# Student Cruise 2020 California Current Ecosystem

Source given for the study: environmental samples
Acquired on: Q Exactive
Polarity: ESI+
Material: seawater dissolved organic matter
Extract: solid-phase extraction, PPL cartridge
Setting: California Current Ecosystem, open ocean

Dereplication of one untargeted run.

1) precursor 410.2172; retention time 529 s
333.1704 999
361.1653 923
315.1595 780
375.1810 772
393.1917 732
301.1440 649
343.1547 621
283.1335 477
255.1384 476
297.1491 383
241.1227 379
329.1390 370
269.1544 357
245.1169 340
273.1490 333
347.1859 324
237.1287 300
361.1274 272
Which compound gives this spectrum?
Likely formula C21H28O7 ([M+NH4]+, ion C21H32NO7+).
Assigned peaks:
  393.1917 = C21H29O7+ (NH3 lost)
  375.1810 = C21H27O6+ (H2O + NH3 lost)
  361.1653 = C20H25O6+ (CH7NO lost)
  347.1859 = C20H27O5+ (CH5NO2 lost)
  343.1547 = C20H23O5+ (CH9NO2 lost)
  333.1704 = C19H25O5+ (C2H7NO2 lost)
  329.1390 = C19H21O5+ (C2H11NO2 lost)
  315.1595 = C19H23O4+ (C2H9NO3 lost)
  301.1440 = C18H21O4+ (C3H11NO3 lost)
  297.1491 = C19H21O3+ (C2H11NO4 lost)
  283.1335 = C18H19O3+ (C3H13NO4 lost)
  273.1490 = C17H21O3+ (C4H11NO4 lost)
  269.1544 = C18H21O2+ (C3H11NO5 lost)

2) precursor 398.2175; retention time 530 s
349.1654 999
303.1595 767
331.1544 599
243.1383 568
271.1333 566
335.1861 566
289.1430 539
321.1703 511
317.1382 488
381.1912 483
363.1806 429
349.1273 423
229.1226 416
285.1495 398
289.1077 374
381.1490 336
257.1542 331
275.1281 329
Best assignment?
Likely formula C20H28O7 ([M+NH4]+, ion C20H32NO7+).
Assigned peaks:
  381.1912 = C20H29O7+ (NH3 lost)
  363.1806 = C20H27O6+ (H2O + NH3 lost)
  349.1654 = C19H25O6+ (CH7NO lost)
  335.1861 = C19H27O5+ (CH5NO2 lost)
  331.1544 = C19H23O5+ (CH9NO2 lost)
  321.1703 = C18H25O5+ (C2H7NO2 lost)
  303.1595 = C18H23O4+ (C2H9NO3 lost)
  285.1495 = C18H21O3+ (C2H11NO4 lost)
  271.1333 = C17H19O3+ (C3H13NO4 lost)
  257.1542 = C17H21O2+ (C3H11NO5 lost)

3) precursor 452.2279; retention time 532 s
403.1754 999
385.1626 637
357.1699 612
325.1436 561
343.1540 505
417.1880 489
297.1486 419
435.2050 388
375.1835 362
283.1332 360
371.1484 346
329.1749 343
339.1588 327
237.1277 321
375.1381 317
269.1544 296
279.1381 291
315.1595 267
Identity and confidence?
The ion is C23H34NO8+. Class: Prenol lipids.
Assigned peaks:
  403.1754 = C22H27O7+ (CH7NO lost)
  357.1699 = C21H25O5+ (C2H9NO3 lost)
  329.1749 = C20H25O4+ (C3H9NO4 lost)
  325.1436 = C20H21O4+ (C3H13NO4 lost)
  315.1595 = C19H23O4+ (C4H11NO4 lost)
  269.1544 = C18H21O2+ (C5H13NO6 lost)
  237.1277 = C17H17O+
